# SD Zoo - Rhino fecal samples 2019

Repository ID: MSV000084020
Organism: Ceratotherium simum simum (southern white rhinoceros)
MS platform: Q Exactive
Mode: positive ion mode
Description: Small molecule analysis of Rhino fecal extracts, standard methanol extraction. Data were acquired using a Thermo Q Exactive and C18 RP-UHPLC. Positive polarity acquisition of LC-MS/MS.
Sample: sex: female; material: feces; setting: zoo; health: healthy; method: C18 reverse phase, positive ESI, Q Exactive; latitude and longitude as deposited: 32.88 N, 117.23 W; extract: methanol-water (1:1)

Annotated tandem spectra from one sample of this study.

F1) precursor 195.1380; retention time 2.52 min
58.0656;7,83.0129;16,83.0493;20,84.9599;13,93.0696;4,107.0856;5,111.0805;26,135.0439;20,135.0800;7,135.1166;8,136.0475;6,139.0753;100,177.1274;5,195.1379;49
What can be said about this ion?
C12H19O2+; most likely C12H18O2 as [M+H]+. No structure assigned. (p = 0.94).
Peak formulas, by exact mass: 195.1379: precursor | 177.1274: C12H17O+ (H2O lost) | 139.0753: C8H11O2+ (C4H8 lost) | 135.1166: C10H15+ (C2H4O2 lost) | 135.0800: C9H11O+ (C3H8O lost) | 111.0805: C7H11O+ (C5H8O lost) | 107.0856: C8H11+ (C4H8O2 lost) | 93.0696: C7H9+ (C5H10O2 lost) | 83.0493: C5H7O+ (C7H12O lost) | 83.0129: C4H3O2+ (C8H16 lost)

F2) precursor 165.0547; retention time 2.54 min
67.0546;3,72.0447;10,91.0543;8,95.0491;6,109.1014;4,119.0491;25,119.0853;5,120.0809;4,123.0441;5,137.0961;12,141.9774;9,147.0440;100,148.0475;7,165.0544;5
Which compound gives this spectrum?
The ion is C9H9O3+. Class: Cinnamic acids and derivatives. (p = 1.00).
Peak formulas, by exact mass: 165.0544: precursor | 147.0440: C9H7O2+ (H2O lost) | 123.0441: C7H7O2+ (C2H2O lost) | 119.0491: C8H7O+ (CH2O2 lost) | 95.0491: C6H7O+ (C3H2O2 lost) | 91.0543: C7H7+ (C2H2O3 lost)

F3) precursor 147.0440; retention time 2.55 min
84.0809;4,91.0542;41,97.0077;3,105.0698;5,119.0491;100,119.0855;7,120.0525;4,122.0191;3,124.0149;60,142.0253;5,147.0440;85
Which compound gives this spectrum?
The ion is C9H7O2+. (p = 1.00).
Peak formulas, by exact mass: 147.0440: precursor | 119.0491: C8H7O+ (CO lost) | 91.0542: C7H7+ (C2O2 lost)

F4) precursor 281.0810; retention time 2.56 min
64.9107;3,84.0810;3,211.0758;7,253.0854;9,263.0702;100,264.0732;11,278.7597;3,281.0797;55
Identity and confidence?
C17H13O4+; most likely C17H12O4 as [M+H]+. No structure assigned. (p = 0.98).
Peak formulas, by exact mass: 281.0797: precursor | 263.0702: C17H11O3+ (H2O lost) | 253.0854: C16H13O3+ (CO lost) | 211.0758: C14H11O2+ (C3H2O2 lost)

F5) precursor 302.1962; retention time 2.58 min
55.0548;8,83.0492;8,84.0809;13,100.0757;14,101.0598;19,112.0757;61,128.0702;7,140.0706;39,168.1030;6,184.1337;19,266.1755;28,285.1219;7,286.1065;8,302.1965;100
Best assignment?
C15H28NO5+; most likely C15H27NO5 as [M+H]+. No structure assigned. (p = 0.91).
Peak formulas, by exact mass: 302.1965: precursor | 266.1755: C15H24NO3+ (2 H2O lost) | 184.1337: C10H18NO2+ (C5H10O3 lost) | 140.0706: C7H10NO2+ (C8H18O3 lost) | 128.0702: C6H10NO2+ (C9H18O3 lost) | 112.0757: C6H10NO+ (C9H18O4 lost) | 101.0598: C5H9O2+ | 100.0757: C5H10NO+ | 84.0809: C5H10N+ | 83.0492: C5H7O+ | 55.0548: C4H7+

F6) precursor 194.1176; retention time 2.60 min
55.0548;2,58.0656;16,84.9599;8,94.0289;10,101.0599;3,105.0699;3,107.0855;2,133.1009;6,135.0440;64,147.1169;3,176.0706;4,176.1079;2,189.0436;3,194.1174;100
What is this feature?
The ion is C11H16NO2+. (p = 1.00).
Peak formulas, by exact mass: 194.1174: precursor | 135.0440: C8H7O2+ (C3H9N lost) | 133.1009: C10H13+ (CH3NO2 lost) | 105.0699: C8H9+ (C3H7NO2 lost) | 101.0599: C5H9O2+ (C6H7N lost) | 94.0289: C5H4NO+ (C6H12O lost) | 58.0656: C3H8N+ (C8H8O2 lost)

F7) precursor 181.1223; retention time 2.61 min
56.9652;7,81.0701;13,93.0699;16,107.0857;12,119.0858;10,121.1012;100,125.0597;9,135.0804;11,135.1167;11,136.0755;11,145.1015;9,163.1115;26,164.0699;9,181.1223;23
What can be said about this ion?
The ion is C11H17O2+. (p = 1.00).
Peak formulas, by exact mass: 181.1223: precursor | 163.1115: C11H15O+ (H2O lost) | 145.1015: C11H13+ (2 H2O lost) | 135.1167: C10H15+ (CH2O2 lost) | 135.0804: C9H11O+ (C2H6O lost) | 125.0597: C7H9O2+ (C4H8 lost) | 121.1012: C9H13+ (C2H4O2 lost) | 119.0858: C9H11+ (C2H6O2 lost) | 107.0857: C8H11+ (C3H6O2 lost) | 93.0699: C7H9+ (C4H8O2 lost) | 81.0701: C6H9+ (C5H8O2 lost)

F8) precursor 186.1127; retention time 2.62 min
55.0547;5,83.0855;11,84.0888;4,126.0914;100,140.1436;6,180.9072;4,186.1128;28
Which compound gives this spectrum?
C9H16NO3+; most likely C9H15NO3 as [M+H]+. No structure assigned. (p = 0.91).
Peak formulas, by exact mass: 186.1128: precursor | 126.0914: C7H12NO+ (C2H4O2 lost) | 83.0855: C6H11+ (C3H5NO3 lost) | 55.0547: C4H7+ (C5H9NO3 lost)

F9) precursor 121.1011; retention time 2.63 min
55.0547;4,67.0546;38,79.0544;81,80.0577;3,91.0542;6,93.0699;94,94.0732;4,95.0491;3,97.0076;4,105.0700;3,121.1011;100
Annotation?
The ion is C9H13+. (p = 1.00).
Peak formulas, by exact mass: 121.1011: precursor | 93.0699: C7H9+ (C2H4 lost) | 91.0542: C7H7+ (C2H6 lost) | 79.0544: C6H7+ (C3H6 lost) | 67.0546: C5H7+ (C4H6 lost) | 55.0547: C4H7+ (C5H6 lost)

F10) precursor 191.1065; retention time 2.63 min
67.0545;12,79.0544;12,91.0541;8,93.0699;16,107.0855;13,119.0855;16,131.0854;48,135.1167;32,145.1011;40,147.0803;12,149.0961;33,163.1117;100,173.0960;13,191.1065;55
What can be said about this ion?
The ion is C12H15O2+. (p = 1.00).
Peak formulas, by exact mass: 191.1065: precursor | 173.0960: C12H13O+ (H2O lost) | 163.1117: C11H15O+ (CO lost) | 149.0961: C10H13O+ (C2H2O lost) | 147.0803: C10H11O+ (C2H4O lost) | 145.1011: C11H13+ (CH2O2 lost) | 135.1167: C10H15+ (C2O2 lost) | 131.0854: C10H11+ (C2H4O2 lost) | 119.0855: C9H11+ (C3H4O2 lost) | 107.0855: C8H11+ (C4H4O2 lost) | 93.0699: C7H9+ (C5H6O2 lost) | 91.0541: C7H7+ (C5H8O2 lost) | 79.0544: C6H7+ (C6H8O2 lost) | 67.0545: C5H7+ (C7H8O2 lost)

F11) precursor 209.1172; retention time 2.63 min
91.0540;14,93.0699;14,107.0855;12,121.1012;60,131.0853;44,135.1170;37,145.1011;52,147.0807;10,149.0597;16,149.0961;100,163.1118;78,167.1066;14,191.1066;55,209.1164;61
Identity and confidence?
The ion is C12H17O3+. (p = 1.00).
Peak formulas, by exact mass: 209.1164: precursor | 191.1066: C12H15O2+ (H2O lost) | 167.1066: C10H15O2+ (C2H2O lost) | 163.1118: C11H15O+ (CH2O2 lost) | 149.0961: C10H13O+ (C2H4O2 lost) | 149.0597: C9H9O2+ (C3H8O lost) | 147.0807: C10H11O+ (C2H6O2 lost) | 145.1011: C11H13+ (CH2O2 + H2O lost) | 135.1170: C10H15+ (C2H2O3 lost) | 131.0853: C10H11+ (C2H6O3 lost) | 121.1012: C9H13+ (C3H4O3 lost) | 107.0855: C8H11+ (C4H6O3 lost) | 93.0699: C7H9+ (C5H8O3 lost) | 91.0540: C7H7+ (C5H10O3 lost)

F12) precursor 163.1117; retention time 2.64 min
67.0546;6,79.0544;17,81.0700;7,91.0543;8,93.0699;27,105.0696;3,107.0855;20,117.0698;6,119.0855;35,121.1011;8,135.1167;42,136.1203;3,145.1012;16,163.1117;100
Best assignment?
The ion is C11H15O+. (p = 1.00).
Peak formulas, by exact mass: 163.1117: precursor | 145.1012: C11H13+ (H2O lost) | 135.1167: C10H15+ (CO lost) | 121.1011: C9H13+ (C2H2O lost) | 119.0855: C9H11+ (C2H4O lost) | 117.0698: C9H9+ (C2H6O lost) | 107.0855: C8H11+ (C3H4O lost) | 105.0696: C8H9+ (C3H6O lost) | 93.0699: C7H9+ (C4H6O lost) | 91.0543: C7H7+ (C4H8O lost) | 81.0700: C6H9+ (C5H6O lost) | 79.0544: C6H7+ (C5H8O lost) | 67.0546: C5H7+ (C6H8O lost)

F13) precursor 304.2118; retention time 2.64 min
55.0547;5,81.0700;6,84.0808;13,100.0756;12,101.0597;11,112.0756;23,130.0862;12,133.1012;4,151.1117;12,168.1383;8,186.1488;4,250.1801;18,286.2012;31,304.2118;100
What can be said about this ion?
C15H30NO5+; most likely C15H29NO5 as [M+H]+. No structure assigned. Class: Fatty Acyls. (p = 0.99).
Peak formulas, by exact mass: 304.2118: precursor | 286.2012: C15H28NO4+ (H2O lost) | 250.1801: C15H24NO2+ (3 H2O lost) | 186.1488: C10H20NO2+ (C5H10O3 lost) | 168.1383: C10H18NO+ (C5H12O4 lost) | 151.1117: C10H15O+ (C5H15NO4 lost) | 133.1012: C10H13+ (C5H17NO5 lost) | 130.0862: C6H12NO2+ (C9H18O3 lost) | 112.0756: C6H10NO+ (C9H20O4 lost) | 101.0597: C5H9O2+ | 100.0756: C5H10NO+ | 84.0808: C5H10N+ | 81.0700: C6H9+ | 55.0547: C4H7+
Candidates for C15H29NO5 [M+H]+, with the chance of each: O=C(O)CCCCCCCC(O)CNCCCCC(=O)O (in silico), p=11% | other, p=89%

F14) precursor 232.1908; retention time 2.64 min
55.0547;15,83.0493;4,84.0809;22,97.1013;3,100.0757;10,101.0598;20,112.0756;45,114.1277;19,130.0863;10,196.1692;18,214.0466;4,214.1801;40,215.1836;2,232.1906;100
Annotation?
C12H26NO3+; most likely C12H25NO3 as [M+H]+. No structure assigned. (p = 0.99).
Peak formulas, by exact mass: 232.1906: precursor | 214.1801: C12H24NO2+ (H2O lost) | 196.1692: C12H22NO+ (2 H2O lost) | 130.0863: C6H12NO2+ (C6H14O lost) | 114.1277: C7H16N+ (C5H10O3 lost) | 112.0756: C6H10NO+ (C6H16O2 lost) | 101.0598: C5H9O2+ (C7H17NO lost) | 100.0757: C5H10NO+ (C7H16O2 lost) | 97.1013: C7H13+ (C5H13NO3 lost) | 84.0809: C5H10N+ (C7H16O3 lost) | 83.0493: C5H7O+ (C7H19NO2 lost) | 55.0547: C4H7+ (C8H19NO3 lost)

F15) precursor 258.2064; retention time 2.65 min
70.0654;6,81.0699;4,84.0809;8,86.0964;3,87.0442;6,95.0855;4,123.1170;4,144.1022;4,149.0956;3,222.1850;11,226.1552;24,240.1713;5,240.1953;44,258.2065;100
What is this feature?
The ion is C14H28NO3+. (p = 1.00).
Peak formulas, by exact mass: 258.2065: precursor | 240.1953: C14H26NO2+ (H2O lost) | 222.1850: C14H24NO+ (2 H2O lost) | 144.1022: C7H14NO2+ (C7H14O lost) | 123.1170: C9H15+ (C5H13NO3 lost) | 95.0855: C7H11+ (C7H17NO3 lost) | 87.0442: C4H7O2+ (C10H21NO lost) | 86.0964: C5H12N+ (C9H16O3 lost) | 84.0809: C5H10N+ (C9H18O3 lost) | 81.0699: C6H9+ (C8H19NO3 lost) | 70.0654: C4H8N+ (C10H20O3 lost)
Candidates for C14H27NO3 [M+H]+, with the chance of each: CC1NC(CCCCCCCC(=O)O)CCC1O, p=12% | other, p=88%

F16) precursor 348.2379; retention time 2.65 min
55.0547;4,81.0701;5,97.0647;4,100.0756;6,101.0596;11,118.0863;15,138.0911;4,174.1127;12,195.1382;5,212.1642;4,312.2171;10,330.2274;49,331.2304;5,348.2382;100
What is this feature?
C17H34NO6+; most likely C17H33NO6 as [M+H]+. No structure assigned. (p = 0.85).
Peak formulas, by exact mass: 348.2382: precursor | 330.2274: C17H32NO5+ (H2O lost) | 312.2171: C17H30NO4+ (2 H2O lost) | 212.1642: C12H22NO2+ (C5H12O4 lost) | 174.1127: C8H16NO3+ (C9H18O3 lost) | 138.0911: C8H12NO+ | 118.0863: C5H12NO2+ | 101.0596: C5H9O2+ | 100.0756: C5H10NO+ | 97.0647: C6H9O+ | 81.0701: C6H9+ | 55.0547: C4H7+

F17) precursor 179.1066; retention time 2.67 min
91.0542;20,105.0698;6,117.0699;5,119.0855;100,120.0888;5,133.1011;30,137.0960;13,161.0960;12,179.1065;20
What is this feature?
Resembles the [M+H-H2O]+ spectrum of 3-hydroxy-4,6-nonadienoic acid (CCC=CC=CC(O)CC(=O)O, m/z 153.0910); the precursor differs by +C2H2. Ion formula C11H15O2+. Likely change: C2H2 more (two carbons and a double bond). The link is tentative.
Peak formulas, by exact mass: 179.1065: precursor | 161.0960: C11H13O+ (H2O lost) | 137.0960: C9H13O+ (C2H2O lost) | 133.1011: C10H13+ (CH2O2 lost) | 119.0855: C9H11+ (C2H4O2 lost) | 117.0699: C9H9+ (C2H6O2 lost) | 105.0698: C8H9+ (C3H6O2 lost) | 91.0542: C7H7+ (C4H8O2 lost)

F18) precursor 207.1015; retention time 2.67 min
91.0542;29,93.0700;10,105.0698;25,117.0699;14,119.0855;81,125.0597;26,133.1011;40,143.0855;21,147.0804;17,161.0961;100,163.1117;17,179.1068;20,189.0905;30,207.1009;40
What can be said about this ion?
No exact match. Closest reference: 2-Methyl-3-methoxy-4-phenylbutyric acid, COC(Cc1ccccc1)C(C)C(=O)O ([M+H]+ 209.1172), shifted by -2.0157 (-H2). So [M+H]+ of C12H14O3. The scaffold is a hypothesis.
Peak formulas, by exact mass: 207.1009: precursor | 189.0905: C12H13O2+ (H2O lost) | 179.1068: C11H15O2+ (CO lost) | 163.1117: C11H15O+ (CO2 lost) | 161.0961: C11H13O+ (CH2O2 lost) | 147.0804: C10H11O+ (C2H4O2 lost) | 143.0855: C11H11+ (CH2O2 + H2O lost) | 133.1011: C10H13+ (C2H2O3 lost) | 119.0855: C9H11+ (C3H4O3 lost) | 117.0699: C9H9+ (C3H6O3 lost) | 105.0698: C8H9+ (C4H6O3 lost) | 93.0700: C7H9+ (C5H6O3 lost) | 91.0542: C7H7+ (C5H8O3 lost)

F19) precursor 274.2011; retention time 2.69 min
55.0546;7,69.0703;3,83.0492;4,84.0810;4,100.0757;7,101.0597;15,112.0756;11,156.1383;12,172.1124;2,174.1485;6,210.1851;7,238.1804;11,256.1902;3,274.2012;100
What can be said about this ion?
C14H28NO4+; most likely C14H27NO4 as [M+H]+. No structure assigned. Class: Fatty Acyls. (p = 1.00).
Peak formulas, by exact mass: 274.2012: precursor | 256.1902: C14H26NO3+ (H2O lost) | 238.1804: C14H24NO2+ (2 H2O lost) | 210.1851: C13H24NO+ (CH2O2 + H2O lost) | 174.1485: C9H20NO2+ (C5H8O2 lost) | 172.1124: C12H14N+ (C2H14O4 lost) | 156.1383: C9H18NO+ (C5H10O3 lost) | 112.0756: C6H10NO+ (C8H18O3 lost) | 101.0597: C5H9O2+ (C9H19NO2 lost) | 100.0757: C5H10NO+ (C9H18O3 lost) | 84.0810: C5H10N+ (C9H18O4 lost) | 83.0492: C5H7O+ (C9H21NO3 lost) | 69.0703: C5H9+ | 55.0546: C4H7+
Candidates for C14H27NO4 [M+H]+, with the chance of each: O=C(O)CCCCCCCCNCCCCC(=O)O (in silico), p=16% | other, p=84%

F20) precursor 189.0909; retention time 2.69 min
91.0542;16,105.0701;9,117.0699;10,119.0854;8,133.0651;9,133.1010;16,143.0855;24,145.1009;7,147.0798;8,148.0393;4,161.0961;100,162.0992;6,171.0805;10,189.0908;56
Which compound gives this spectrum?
The ion is C12H13O2+. (p = 1.00).
Peak formulas, by exact mass: 189.0908: precursor | 171.0805: C12H11O+ (H2O lost) | 161.0961: C11H13O+ (CO lost) | 147.0798: C10H11O+ (C2H2O lost) | 145.1009: C11H13+ (CO2 lost) | 143.0855: C11H11+ (CH2O2 lost) | 133.1010: C10H13+ (C2O2 lost) | 133.0651: C9H9O+ (C3H4O lost) | 119.0854: C9H11+ (C3H2O2 lost) | 117.0699: C9H9+ (C3H4O2 lost) | 105.0701: C8H9+ (C4H4O2 lost) | 91.0542: C7H7+ (C5H6O2 lost)

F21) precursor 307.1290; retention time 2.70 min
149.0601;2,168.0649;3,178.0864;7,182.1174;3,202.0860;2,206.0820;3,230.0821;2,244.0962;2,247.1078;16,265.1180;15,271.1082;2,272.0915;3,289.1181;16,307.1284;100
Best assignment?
C15H19N2O5+; most likely C15H18N2O5 as [M+H]+. No structure assigned. (p = 0.88).
Peak formulas, by exact mass: 307.1284: precursor | 289.1181: C15H17N2O4+ (H2O lost) | 272.0915: C15H14NO4+ (H2O + NH3 lost) | 271.1082: C15H15N2O3+ (2 H2O lost) | 265.1180: C13H17N2O4+ (C2H2O lost) | 247.1078: C13H15N2O3+ (C2H4O2 lost) | 244.0962: C14H14NO3+ (CH5NO2 lost) | 230.0821: C13H12NO3+ (C2H7NO2 lost) | 206.0820: C11H12NO3+ (C4H7NO2 lost) | 202.0860: C12H12NO2+ (C3H7NO3 lost) | 182.1174: C10H16NO2+ (C5H3NO3 lost) | 178.0864: C10H12NO2+ (C5H7NO3 lost) | 168.0649: C8H10NO3+ (C7H9NO2 lost) | 149.0601: C9H9O2+ (C6H10N2O3 lost)

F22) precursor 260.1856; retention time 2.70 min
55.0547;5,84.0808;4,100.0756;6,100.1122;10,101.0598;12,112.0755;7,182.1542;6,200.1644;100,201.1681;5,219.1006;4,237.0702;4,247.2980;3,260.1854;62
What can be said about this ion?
The ion is C13H26NO4+. (p = 0.99).
Peak formulas, by exact mass: 260.1854: precursor | 200.1644: C11H22NO2+ (C2H4O2 lost) | 182.1542: C11H20NO+ (C2H6O3 lost) | 112.0755: C6H10NO+ (C7H16O3 lost) | 101.0598: C5H9O2+ (C8H17NO2 lost) | 100.1122: C6H14N+ (C7H12O4 lost) | 100.0756: C5H10NO+ (C8H16O3 lost) | 55.0547: C4H7+

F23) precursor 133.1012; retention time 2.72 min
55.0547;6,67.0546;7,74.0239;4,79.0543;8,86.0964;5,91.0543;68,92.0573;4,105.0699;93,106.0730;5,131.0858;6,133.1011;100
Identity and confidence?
The ion is C10H13+. (p = 1.00).
Peak formulas, by exact mass: 133.1011: precursor | 105.0699: C8H9+ (C2H4 lost) | 91.0543: C7H7+ (C3H6 lost) | 79.0543: C6H7+ (C4H6 lost) | 67.0546: C5H7+ (C5H6 lost) | 55.0547: C4H7+ (C6H6 lost)

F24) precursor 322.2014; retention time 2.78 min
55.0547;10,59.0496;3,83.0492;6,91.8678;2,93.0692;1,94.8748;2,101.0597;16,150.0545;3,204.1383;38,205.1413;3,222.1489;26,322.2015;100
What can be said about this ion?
The ion is C18H28NO4+. (p = 1.00).
Peak formulas, by exact mass: 322.2015: precursor | 222.1489: C13H20NO2+ (C5H8O2 lost) | 204.1383: C13H18NO+ (C5H10O3 lost) | 150.0545: C8H8NO2+ (C10H20O2 lost) | 101.0597: C5H9O2+ | 83.0492: C5H7O+ | 59.0496: C3H7O+ | 55.0547: C4H7+

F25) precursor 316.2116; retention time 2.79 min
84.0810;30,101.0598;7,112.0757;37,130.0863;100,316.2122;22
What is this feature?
C16H30NO5+; most likely C16H29NO5 as [M+H]+. No structure assigned. (p = 0.73).
Peak formulas, by exact mass: 316.2122: precursor | 130.0863: C6H12NO2+ (C10H18O3 lost) | 112.0757: C6H10NO+ | 101.0598: C5H9O2+ | 84.0810: C5H10N+

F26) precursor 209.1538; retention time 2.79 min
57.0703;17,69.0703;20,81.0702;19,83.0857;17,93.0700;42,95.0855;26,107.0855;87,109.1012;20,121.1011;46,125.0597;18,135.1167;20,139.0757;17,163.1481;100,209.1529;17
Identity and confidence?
The ion is C13H21O2+. (p = 1.00).
Peak formulas, by exact mass: 209.1529: precursor | 163.1481: C12H19+ (CH2O2 lost) | 139.0757: C8H11O2+ (C5H10 lost) | 135.1167: C10H15+ (C3H6O2 lost) | 125.0597: C7H9O2+ (C6H12 lost) | 121.1011: C9H13+ (C4H8O2 lost) | 109.1012: C8H13+ (C5H8O2 lost) | 107.0855: C8H11+ (C5H10O2 lost) | 95.0855: C7H11+ (C6H10O2 lost) | 93.0700: C7H9+ (C6H12O2 lost) | 83.0857: C6H11+ (C7H10O2 lost) | 81.0702: C6H9+ (C7H12O2 lost) | 69.0703: C5H9+ (C8H12O2 lost) | 57.0703: C4H9+ (C9H12O2 lost)

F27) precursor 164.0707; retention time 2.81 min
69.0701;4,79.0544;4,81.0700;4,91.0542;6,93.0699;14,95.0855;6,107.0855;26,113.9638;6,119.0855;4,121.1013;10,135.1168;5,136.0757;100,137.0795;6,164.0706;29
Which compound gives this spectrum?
The ion is C9H10NO2+. (p = 0.98).
Peak formulas, by exact mass: 164.0706: precursor | 136.0757: C8H10NO+ (CO lost) | 93.0699: C7H9+ (C2HNO2 lost) | 91.0542: C7H7+ (C2H3NO2 lost) | 81.0700: C6H9+ (C3HNO2 lost)
Candidates for C9H11NO3 [M+H-H2O]+, with the chance of each: Tyrosine, NC(Cc1ccc(O)cc1)C(=O)O, p=15% | 2-(2-imino-6-oxocyclohexylidene)propanoic acid, CC(C(=O)O)=C1C(=N)CCCC1=O, p=5% | CC(=O)c1c(CO)cnc(C)c1O, p=4% | 3-Hydroxyphenylalanine, NC(Cc1cccc(O)c1)C(=O)O, p=3% | other, p=73%

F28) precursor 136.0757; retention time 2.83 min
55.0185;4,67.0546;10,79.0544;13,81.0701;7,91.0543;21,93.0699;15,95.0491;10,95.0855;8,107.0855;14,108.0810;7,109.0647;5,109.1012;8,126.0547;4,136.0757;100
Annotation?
The ion is C8H10NO+. (p = 1.00).
Peak formulas, by exact mass: 136.0757: precursor | 109.0647: C7H9O+ (HCN lost) | 108.0810: C7H10N+ (CO lost) | 95.0491: C6H7O+ (C2H3N lost) | 93.0699: C7H9+ (HNCO lost) | 91.0543: C7H7+ (CH3NO lost) | 81.0701: C6H9+ (C2HNO lost) | 79.0544: C6H7+ (C2H3NO lost) | 67.0546: C5H7+ (C3H3NO lost) | 55.0185: C3H3O+ (C5H7N lost)

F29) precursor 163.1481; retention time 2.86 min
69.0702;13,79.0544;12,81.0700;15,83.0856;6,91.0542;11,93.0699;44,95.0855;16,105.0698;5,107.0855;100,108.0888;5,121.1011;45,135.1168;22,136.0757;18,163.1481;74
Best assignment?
The ion is C12H19+. (p = 1.00).
Peak formulas, by exact mass: 163.1481: precursor | 135.1168: C10H15+ (C2H4 lost) | 121.1011: C9H13+ (C3H6 lost) | 107.0855: C8H11+ (C4H8 lost) | 105.0698: C8H9+ (C4H10 lost) | 95.0855: C7H11+ (C5H8 lost) | 93.0699: C7H9+ (C5H10 lost) | 91.0542: C7H7+ (C5H12 lost) | 83.0856: C6H11+ (C6H8 lost) | 81.0700: C6H9+ (C6H10 lost) | 79.0544: C6H7+ (C6H12 lost) | 69.0702: C5H9+ (C7H10 lost)

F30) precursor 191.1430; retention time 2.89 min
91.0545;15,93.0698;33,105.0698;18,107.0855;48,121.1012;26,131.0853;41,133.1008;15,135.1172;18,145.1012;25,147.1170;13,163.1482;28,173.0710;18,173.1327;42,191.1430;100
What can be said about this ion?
The ion is C13H19O+. (p = 1.00).
Peak formulas, by exact mass: 191.1430: precursor | 173.1327: C13H17+ (H2O lost) | 163.1482: C12H19+ (CO lost) | 147.1170: C11H15+ (C2H4O lost) | 145.1012: C11H13+ (C2H6O lost) | 135.1172: C10H15+ (C3H4O lost) | 133.1008: C10H13+ (C3H6O lost) | 131.0853: C10H11+ (C3H8O lost) | 121.1012: C9H13+ (C4H6O lost) | 107.0855: C8H11+ (C5H8O lost) | 105.0698: C8H9+ (C5H10O lost) | 93.0698: C7H9+ (C6H10O lost) | 91.0545: C7H7+ (C6H12O lost)

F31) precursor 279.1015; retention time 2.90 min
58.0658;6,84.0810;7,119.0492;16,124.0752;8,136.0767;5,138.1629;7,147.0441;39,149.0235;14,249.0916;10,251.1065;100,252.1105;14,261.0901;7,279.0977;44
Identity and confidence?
The ion is C18H15O3+. (p = 1.00).
Peak formulas, by exact mass: 261.0901: C18H13O2+ (H2O lost) | 251.1065: C17H15O2+ (CO lost) | 249.0916: C17H13O2+ (CH2O lost) | 149.0235: C8H5O3+ (C10H10 lost) | 147.0441: C9H7O2+ (C9H8O lost) | 119.0492: C8H7O+ (C10H8O2 lost)

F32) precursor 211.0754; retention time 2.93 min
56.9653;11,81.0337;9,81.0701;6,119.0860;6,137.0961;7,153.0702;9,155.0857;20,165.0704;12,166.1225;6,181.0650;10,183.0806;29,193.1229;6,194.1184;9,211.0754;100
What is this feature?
The ion is C14H11O2+. (p = 0.99).
Peak formulas, by exact mass: 211.0754: precursor | 183.0806: C13H11O+ (CO lost) | 181.0650: C13H9O+ (CH2O lost) | 165.0704: C13H9+ (CH2O2 lost) | 155.0857: C12H11+ (C2O2 lost) | 153.0702: C12H9+ (C2H2O2 lost) | 81.0337: C5H5O+ (C9H6O lost)

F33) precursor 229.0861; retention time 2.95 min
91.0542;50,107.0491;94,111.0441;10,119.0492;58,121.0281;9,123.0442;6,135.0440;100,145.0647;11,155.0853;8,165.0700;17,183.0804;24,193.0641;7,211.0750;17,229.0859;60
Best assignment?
The ion is C14H13O3+. Class: Stilbenes. (p = 1.00).
Peak formulas, by exact mass: 229.0859: precursor | 211.0750: C14H11O2+ (H2O lost) | 193.0641: C14H9O+ (2 H2O lost) | 183.0804: C13H11O+ (CH2O2 lost) | 165.0700: C13H9+ (CH2O2 + H2O lost) | 155.0853: C12H11+ (C2H2O3 lost) | 145.0647: C10H9O+ (C4H4O2 lost) | 135.0440: C8H7O2+ (C6H6O lost) | 123.0442: C7H7O2+ (C7H6O lost) | 121.0281: C7H5O2+ (C7H8O lost) | 119.0492: C8H7O+ (C6H6O2 lost) | 111.0441: C6H7O2+ (C8H6O lost) | 107.0491: C7H7O+ (C7H6O2 lost) | 91.0542: C7H7+ (C7H6O3 lost)
